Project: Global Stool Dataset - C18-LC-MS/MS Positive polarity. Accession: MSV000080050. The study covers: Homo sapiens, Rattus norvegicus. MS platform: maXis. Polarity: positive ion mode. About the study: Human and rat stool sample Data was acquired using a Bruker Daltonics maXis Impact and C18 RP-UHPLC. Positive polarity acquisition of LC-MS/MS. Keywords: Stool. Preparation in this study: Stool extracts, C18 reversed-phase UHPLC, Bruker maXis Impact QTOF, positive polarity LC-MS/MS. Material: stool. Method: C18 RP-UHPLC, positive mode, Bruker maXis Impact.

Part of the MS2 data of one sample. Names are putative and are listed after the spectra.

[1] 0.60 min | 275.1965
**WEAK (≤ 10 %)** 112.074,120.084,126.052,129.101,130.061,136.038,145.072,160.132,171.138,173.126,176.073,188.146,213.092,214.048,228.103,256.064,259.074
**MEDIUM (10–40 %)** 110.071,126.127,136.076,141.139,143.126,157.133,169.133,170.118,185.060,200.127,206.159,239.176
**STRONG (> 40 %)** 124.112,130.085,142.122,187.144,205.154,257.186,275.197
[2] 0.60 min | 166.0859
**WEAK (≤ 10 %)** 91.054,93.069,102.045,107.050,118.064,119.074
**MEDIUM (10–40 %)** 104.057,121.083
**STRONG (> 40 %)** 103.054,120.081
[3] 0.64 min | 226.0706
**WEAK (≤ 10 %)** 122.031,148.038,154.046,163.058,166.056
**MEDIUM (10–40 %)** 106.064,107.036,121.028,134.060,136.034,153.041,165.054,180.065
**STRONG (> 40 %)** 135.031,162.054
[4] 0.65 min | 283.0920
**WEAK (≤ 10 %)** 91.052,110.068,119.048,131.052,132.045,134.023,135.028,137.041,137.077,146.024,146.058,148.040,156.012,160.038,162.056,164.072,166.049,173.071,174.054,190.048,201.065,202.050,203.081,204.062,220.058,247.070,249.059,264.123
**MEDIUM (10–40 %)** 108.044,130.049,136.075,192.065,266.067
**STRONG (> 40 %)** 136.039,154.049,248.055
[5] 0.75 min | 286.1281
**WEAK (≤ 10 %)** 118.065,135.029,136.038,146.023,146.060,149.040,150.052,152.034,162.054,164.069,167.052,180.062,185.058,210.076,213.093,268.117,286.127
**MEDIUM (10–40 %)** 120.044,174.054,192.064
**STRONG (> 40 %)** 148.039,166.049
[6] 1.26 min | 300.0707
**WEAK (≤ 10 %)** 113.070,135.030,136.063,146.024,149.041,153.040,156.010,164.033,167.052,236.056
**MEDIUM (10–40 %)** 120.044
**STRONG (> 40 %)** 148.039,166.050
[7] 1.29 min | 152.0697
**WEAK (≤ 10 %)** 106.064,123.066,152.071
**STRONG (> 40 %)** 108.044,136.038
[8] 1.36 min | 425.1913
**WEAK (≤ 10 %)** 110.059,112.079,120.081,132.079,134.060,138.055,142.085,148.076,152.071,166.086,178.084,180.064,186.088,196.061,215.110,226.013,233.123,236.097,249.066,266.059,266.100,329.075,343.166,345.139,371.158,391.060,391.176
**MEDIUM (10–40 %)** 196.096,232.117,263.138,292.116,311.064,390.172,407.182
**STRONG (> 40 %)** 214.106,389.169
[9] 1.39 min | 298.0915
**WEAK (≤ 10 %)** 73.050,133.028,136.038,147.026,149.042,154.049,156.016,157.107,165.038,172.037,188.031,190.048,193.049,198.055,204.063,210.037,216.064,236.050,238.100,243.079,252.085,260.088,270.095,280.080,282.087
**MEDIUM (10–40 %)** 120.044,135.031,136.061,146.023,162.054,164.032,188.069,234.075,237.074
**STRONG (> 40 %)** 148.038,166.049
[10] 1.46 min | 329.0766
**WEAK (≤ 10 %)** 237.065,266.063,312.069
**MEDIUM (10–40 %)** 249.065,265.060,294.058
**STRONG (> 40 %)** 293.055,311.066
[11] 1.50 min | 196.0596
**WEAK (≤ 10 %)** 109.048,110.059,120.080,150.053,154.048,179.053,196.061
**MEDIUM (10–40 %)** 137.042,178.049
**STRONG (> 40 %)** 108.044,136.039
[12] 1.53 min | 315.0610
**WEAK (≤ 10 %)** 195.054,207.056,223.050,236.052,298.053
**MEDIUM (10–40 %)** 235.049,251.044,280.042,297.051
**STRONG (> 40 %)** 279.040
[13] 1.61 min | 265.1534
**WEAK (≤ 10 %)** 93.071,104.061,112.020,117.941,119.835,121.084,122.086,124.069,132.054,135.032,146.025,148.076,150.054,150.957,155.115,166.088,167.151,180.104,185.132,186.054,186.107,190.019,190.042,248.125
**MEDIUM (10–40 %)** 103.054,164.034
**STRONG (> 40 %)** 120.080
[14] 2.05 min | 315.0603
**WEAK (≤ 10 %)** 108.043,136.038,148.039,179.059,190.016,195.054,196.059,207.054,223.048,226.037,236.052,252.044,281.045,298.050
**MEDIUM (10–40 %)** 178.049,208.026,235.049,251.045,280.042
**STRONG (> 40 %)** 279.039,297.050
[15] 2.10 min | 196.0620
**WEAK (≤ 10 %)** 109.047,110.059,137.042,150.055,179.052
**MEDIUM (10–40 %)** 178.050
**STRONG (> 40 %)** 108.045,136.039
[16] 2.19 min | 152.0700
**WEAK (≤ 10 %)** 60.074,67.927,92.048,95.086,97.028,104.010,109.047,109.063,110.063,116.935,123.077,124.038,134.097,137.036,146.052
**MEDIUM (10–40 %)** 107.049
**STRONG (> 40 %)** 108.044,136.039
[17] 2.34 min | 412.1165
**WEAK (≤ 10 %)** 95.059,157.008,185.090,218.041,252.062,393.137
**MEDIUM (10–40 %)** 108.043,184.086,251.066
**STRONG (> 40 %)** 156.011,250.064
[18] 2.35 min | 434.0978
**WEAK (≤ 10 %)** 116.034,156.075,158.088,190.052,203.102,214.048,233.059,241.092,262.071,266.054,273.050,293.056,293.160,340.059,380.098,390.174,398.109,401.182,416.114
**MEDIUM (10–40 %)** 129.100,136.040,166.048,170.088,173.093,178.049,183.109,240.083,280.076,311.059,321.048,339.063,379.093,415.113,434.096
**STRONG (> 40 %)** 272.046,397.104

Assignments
1 (275.1965): Likely formula C13H26N2O4 ([M+H]+, ion C13H27N2O4+). Likely class: Carboxylic acids and derivatives.
Assigned peaks: m/z 275.197 precursor; m/z 257.186 C13H25N2O3+; m/z 239.176 C13H23N2O2+; m/z 205.154 C9H21N2O3+; m/z 200.127 C10H18NO3+; m/z 187.144 C9H19N2O2+; m/z 173.126 C8H17N2O2+; m/z 171.138 C10H19O2+; m/z 170.118 C9H16NO2+; m/z 169.133 C9H17N2O+; m/z 160.132 C8H18NO2+; m/z 157.133 C8H17N2O+; m/z 142.122 C8H16NO+; m/z 141.139 C8H17N2+; m/z 136.076 C8H10NO+; m/z 136.038 C7H6NO2+; m/z 130.085 C6H12NO2+; m/z 129.101 C6H13N2O+; m/z 126.127 C8H16N+; m/z 124.112 C8H14N+; m/z 112.074 C6H10NO+
2 (166.0859): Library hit: Phenylalanine; C9H11NO2; [M+H]+; c1cccc(CC(N)C(=O)O)c1. (Organic acids and derivatives / Carboxylic acids and derivatives).
Assigned peaks: m/z 120.081 C8H10N+ phenylalanine immonium; m/z 118.064 C8H8N+; m/z 107.050 C7H7O+; m/z 103.054 C8H7+; m/z 93.069 C7H9+ (*Cc1ccccc1); m/z 91.054 C7H7+ benzyl/tropylium
3 (226.0706): Likely formula C10H11NO5 ([M+H]+, ion C10H12NO5+). Likely class: Carboxylic acids and derivatives.
Assigned peaks: m/z 180.065 C9H10NO3+; m/z 165.054 C9H9O3+; m/z 162.054 C9H8NO2+; m/z 134.060 C8H8NO+; m/z 121.028 C7H5O2+; m/z 106.064 C7H8N+
Possible structures for C10H11NO5 [M+H]+ (probability): CC(Nc1c(O)cccc1C(=O)O)C(=O)O 18%; CC(Nc1cc(C(=O)O)ccc1O)C(=O)O 8%; 5-[[(1S)-1-carboxyethyl]amino]-2-hydroxybenzoic acid, CC(Nc1ccc(O)c(C(=O)O)c1)C(=O)O 5%; something else 69%
4 (283.0920): Likely formula C12H14N2O6 ([M+H]+, ion C12H15N2O6+). Likely class: Carboxylic acids and derivatives.
Assigned peaks: m/z 266.067 C12H12NO6+; m/z 248.055 C12H10NO5+; m/z 247.070 C12H11N2O4+; m/z 220.058 C11H10NO4+; m/z 203.081 C11H11N2O2+; m/z 202.050 C11H8NO3+; m/z 201.065 C11H9N2O2+; m/z 192.065 C10H10NO3+; m/z 190.048 C10H8NO3+; m/z 174.054 C10H8NO2+; m/z 166.049 C8H8NO3+; m/z 160.038 C9H6NO2+; m/z 154.049 C7H8NO3+; m/z 148.040 C8H6NO2+; m/z 136.075 C8H10NO+; m/z 136.039 C7H6NO2+; m/z 130.049 C5H8NO3+; m/z 119.048 C8H7O+; m/z 108.044 C6H6NO+
5 (286.1281): Likely formula C13H19NO6 ([M+H]+, ion C13H20NO6+). Likely class: Benzene and substituted derivatives.
Assigned peaks: m/z 286.127 precursor; m/z 210.076 C10H12NO4+; m/z 192.064 C10H10NO3+; m/z 185.058 C12H9O2+; m/z 174.054 C10H8NO2+; m/z 166.049 C8H8NO3+; m/z 148.039 C8H6NO2+; m/z 146.060 C9H8NO+; m/z 136.038 C7H6NO2+; m/z 135.029 C4H7O5+; m/z 120.044 C7H6NO+
6 (300.0707): Likely formula C12H13NO8 ([M+H]+, ion C12H14NO8+).
Assigned peaks: m/z 166.050 C8H8NO3+; m/z 164.033 C8H6NO3+; m/z 153.040 C4H9O6+; m/z 148.039 C8H6NO2+; m/z 120.044 C7H6NO+
7 (152.0697): The ion is C8H10NO2+.
Assigned peaks: m/z 152.071 precursor; m/z 136.038 C7H6NO2+; m/z 108.044 C6H6NO+
8 (425.1913): Likely formula C20H28N2O8 ([M+H]+, ion C20H29N2O8+). Likely class: Carboxylic acids and derivatives.
Assigned peaks: m/z 407.182 C20H27N2O7+; m/z 389.169 C20H25N2O6+; m/z 371.158 C20H23N2O5+; m/z 343.166 C19H23N2O4+; m/z 292.116 C15H18NO5+; m/z 266.100 C13H16NO5+; m/z 263.138 C14H19N2O3+; m/z 232.117 C10H18NO5+; m/z 214.106 C10H16NO4+; m/z 196.096 C10H14NO3+; m/z 180.064 C9H10NO3+; m/z 178.084 C10H12NO2+; m/z 166.086 C9H12NO2+; m/z 152.071 C8H10NO2+; m/z 148.076 C9H10NO+; m/z 142.085 C7H12NO2+; m/z 138.055 C7H8NO2+; m/z 134.060 C8H8NO+; m/z 132.079 C9H10N+; m/z 120.081 C8H10N+; m/z 110.059 C6H8NO+
Possible structures for C20H28N2O8 [M+H]+ (probability): O=C(O)C(Cc1ccccc1)NC(=O)C1CCCN1CC(=O)C(O)C(O)C(O)CO (in silico) 18%; O=C(O)C(Cc1ccccc1)NC(=O)C1CCCN1CC1(O)OC(CO)C(O)C1O (in silico) 6%; something else 76%
9 (298.0915): The ion is C13H16NO7+.
Assigned peaks: m/z 280.080 C13H14NO6+; m/z 270.095 C12H16NO6+; m/z 252.085 C12H14NO5+; m/z 237.074 C12H13O5+; m/z 234.075 C12H12NO4+; m/z 216.064 C12H10NO3+; m/z 210.037 C9H8NO5+; m/z 204.063 C11H10NO3+; m/z 198.055 C12H8NO2+; m/z 193.049 C10H9O4+; m/z 190.048 C10H8NO3+; m/z 188.069 C11H10NO2+; m/z 172.037 C10H6NO2+; m/z 166.049 C8H8NO3+; m/z 164.032 C8H6NO3+; m/z 162.054 C9H8NO2+; m/z 154.049 C7H8NO3+; m/z 148.038 C8H6NO2+; m/z 136.061 C4H10NO4+; m/z 136.038 C7H6NO2+; m/z 133.028 C8H5O2+; m/z 120.044 C7H6NO+
10 (329.0766): Likely formula C16H12N2O6 ([M+H]+, ion C16H13N2O6+).
Assigned peaks: m/z 311.066 C16H11N2O5+; m/z 293.055 C16H9N2O4+; m/z 265.060 C15H9N2O3+; m/z 249.065 C15H9N2O2+; m/z 237.065 C14H9N2O2+
Possible structures for C16H12N2O6 [M+H]+ (probability): Actinocin, Cc1c2oc3c(C)ccc(C(=O)O)c3nc-2c(C(=O)O)c(N)c1=O 11%; something else 89%
11 (196.0596): [M+H]+ of C9H9NO4. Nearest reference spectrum N-Acetyl Mesalazine, CC(=O)Nc1ccc(O)c(C(=O)O)c1; the fit is partial, so an isomer is as likely. Class: Benzene and substituted derivatives.
Assigned peaks: m/z 196.061 precursor; m/z 178.049 C9H8NO3+; m/z 154.048 C7H8NO3+; m/z 150.053 C8H8NO2+; m/z 136.039 C7H6NO2+; m/z 108.044 C6H6NO+
12 (315.0610): Likely formula C15H10N2O6 ([M+H]+, ion C15H11N2O6+).
Assigned peaks: m/z 297.051 C15H9N2O5+; m/z 223.050 C13H7N2O2+
13 (265.1534): Likely formula C14H20N2O3 ([M+H]+, ion C14H21N2O3+). Likely class: Carboxylic acids and derivatives.
Assigned peaks: m/z 248.125 C14H18NO3+; m/z 164.034 C8H6NO3+; m/z 148.076 C9H10NO+; m/z 120.080 C8H10N+; m/z 103.054 C8H7+
14 (315.0603): Likely formula C15H10N2O6 ([M+H]+, ion C15H11N2O6+).
Assigned peaks: m/z 297.050 C15H9N2O5+; m/z 223.048 C13H7N2O2+; m/z 207.054 C13H7N2O+; m/z 179.059 C12H7N2+; m/z 178.049 C9H8NO3+; m/z 136.038 C7H6NO2+; m/z 108.043 C6H6NO+
15 (196.0620): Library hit: N-Acetyl Mesalazine; C9H9NO4; [M+H]+; CC(=O)Nc1ccc(O)c(C(=O)O)c1. Class: Benzenoids > Benzene and substituted derivatives.
Assigned peaks: m/z 178.050 C9H8NO3+; m/z 150.055 C8H8NO2+; m/z 136.039 C7H6NO2+; m/z 110.059 C6H8NO+; m/z 108.045 C6H6NO+
16 (152.0700): Likely formula C8H9NO2 ([M+H]+, ion C8H10NO2+).
Assigned peaks: m/z 136.039 C7H6NO2+; m/z 124.038 C6H6NO2+; m/z 109.063 C7H9O+; m/z 108.044 C6H6NO+; m/z 107.049 C7H7O+; m/z 92.048 C6H6N+
17 (412.1165): Likely formula C17H21N3O7S ([M+H]+, ion C17H22N3O7S+).
Assigned peaks: m/z 250.064 C11H12N3O2S+; m/z 184.086 C11H10N3+; m/z 156.011 C6H6NO2S+; m/z 108.043 C6H6NO+; m/z 95.059 C5H7N2+
Possible structures for C17H21N3O7S [M+H]+ (probability): O=S(=O)(Nc1ccccn1)c1ccc(NC2OC(CO)C(O)C(O)C2O)cc1 25%; Nc1ccc(S(=O)(=O)N(c2ccccn2)C2OC(CO)C(O)C(O)C2O)cc1 (in silico) 5%; something else 70%
18 (434.0978): Likely formula C17H21N3O7S ([M+Na]+, ion C17H21N3NaO7S+). This ion alone may not settle the call.
Assigned peaks: m/z 434.096 precursor; m/z 397.104 C17H21N2O7S+; m/z 241.092 C12H14N2NaO2+; m/z 190.052 C7H12NO3S+; m/z 183.109 C7H16N2NaO2+; m/z 178.049 C9H8NO3+; m/z 170.088 C5H13N3NaO2+; m/z 158.088 C4H13N3NaO2+; m/z 136.040 C7H6NO2+; m/z 129.100 C6H13N2O+; m/z 116.034 C4H6NO3+
